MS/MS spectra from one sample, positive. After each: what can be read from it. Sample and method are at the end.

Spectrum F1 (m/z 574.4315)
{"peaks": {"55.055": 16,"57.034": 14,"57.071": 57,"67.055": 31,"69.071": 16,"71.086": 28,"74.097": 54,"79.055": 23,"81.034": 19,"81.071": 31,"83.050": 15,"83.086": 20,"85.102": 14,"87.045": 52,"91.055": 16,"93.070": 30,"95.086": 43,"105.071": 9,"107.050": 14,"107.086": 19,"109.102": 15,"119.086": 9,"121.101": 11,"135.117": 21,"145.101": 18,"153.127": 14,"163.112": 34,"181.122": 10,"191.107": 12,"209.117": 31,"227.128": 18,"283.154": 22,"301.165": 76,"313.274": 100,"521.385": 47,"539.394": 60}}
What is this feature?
Ion formula C31H60NO8+; adduct and structure open. Confidence 1.00. Energy setting: 27.5.
Fragment ions: 539.394: C31H55O7+ (loss of H2O + NH3); 521.385: C31H53O6+ (loss of 2 H2O + NH3); 313.274: C19H37O3+; 301.165: C15H25O6+; 283.154: C15H23O5+; 227.128: C12H19O4+; 209.117: C12H17O3+; 191.107: C12H15O2+; 181.122: C11H17O2+; 163.112: C11H15O+; 153.127: C10H17O+; 145.101: C11H13+; 135.117: C10H15+; 121.101: C9H13+; 119.086: C9H11+; 109.102: C8H13+; 107.086: C8H11+; 107.050: C7H7O+; 105.071: C8H9+; 95.086: C7H11+; 93.070: C7H9+; 91.055: C7H7+; 87.045: C4H7O2+; 85.102: C6H13+; 83.086: C6H11+; 83.050: C5H7O+; 81.071: C6H9+; 81.034: C5H5O+; 79.055: C6H7+; 71.086: C5H11+; 69.071: C5H9+; 67.055: C5H7+; 57.071: C4H9+; 57.034: C3H5O+; 55.055: C4H7+

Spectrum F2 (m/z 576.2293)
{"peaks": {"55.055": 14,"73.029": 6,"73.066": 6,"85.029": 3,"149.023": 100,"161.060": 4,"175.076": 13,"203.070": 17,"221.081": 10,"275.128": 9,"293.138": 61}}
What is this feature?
C25H38NO14+; most likely C25H34O14 as [M+NH4]+. No structure assigned. Confidence 0.96. Energy setting: 27.5.
Fragment ions: 293.138: C16H21O5+; 275.128: C16H19O4+; 221.081: C12H13O4+; 203.070: C12H11O3+; 175.076: C11H11O2+; 149.023: C8H5O3+; 73.066: C4H9O+; 73.029: C3H5O2+; 55.055: C4H7+

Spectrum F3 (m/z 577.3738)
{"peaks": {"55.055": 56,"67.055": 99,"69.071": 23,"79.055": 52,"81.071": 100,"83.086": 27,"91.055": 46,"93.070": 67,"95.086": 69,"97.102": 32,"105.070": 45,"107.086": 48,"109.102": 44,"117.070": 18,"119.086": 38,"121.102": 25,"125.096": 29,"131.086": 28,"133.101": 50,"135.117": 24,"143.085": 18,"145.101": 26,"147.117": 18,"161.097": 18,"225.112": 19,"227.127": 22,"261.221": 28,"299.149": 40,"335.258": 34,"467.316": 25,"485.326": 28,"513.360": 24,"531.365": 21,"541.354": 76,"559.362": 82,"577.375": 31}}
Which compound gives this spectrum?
Ion formula C33H53O8+; adduct and structure open. Confidence 0.93. Energy setting: 27.5.
Fragment ions: 577.375: C33H53O8+ (precursor); 559.362: C33H51O7+ (loss of H2O); 541.354: C33H49O6+ (loss of 2 H2O); 513.360: C32H49O5+ (loss of CH2O2 + H2O); 485.326: C30H45O5+ (loss of C3H8O3); 467.316: C30H43O4+; 335.258: C21H35O3+; 299.149: C15H23O6+; 261.221: C18H29O+; 227.127: C12H19O4+; 225.112: C12H17O4+; 161.097: C11H13O+; 147.117: C11H15+; 145.101: C11H13+; 143.085: C11H11+; 135.117: C10H15+; 133.101: C10H13+; 131.086: C10H11+; 125.096: C8H13O+; 121.102: C9H13+; 119.086: C9H11+; 117.070: C9H9+; 109.102: C8H13+; 107.086: C8H11+; 105.070: C8H9+; 97.102: C7H13+; 95.086: C7H11+; 93.070: C7H9+; 91.055: C7H7+; 83.086: C6H11+; 81.071: C6H9+; 79.055: C6H7+; 69.071: C5H9+; 67.055: C5H7+; 55.055: C4H7+
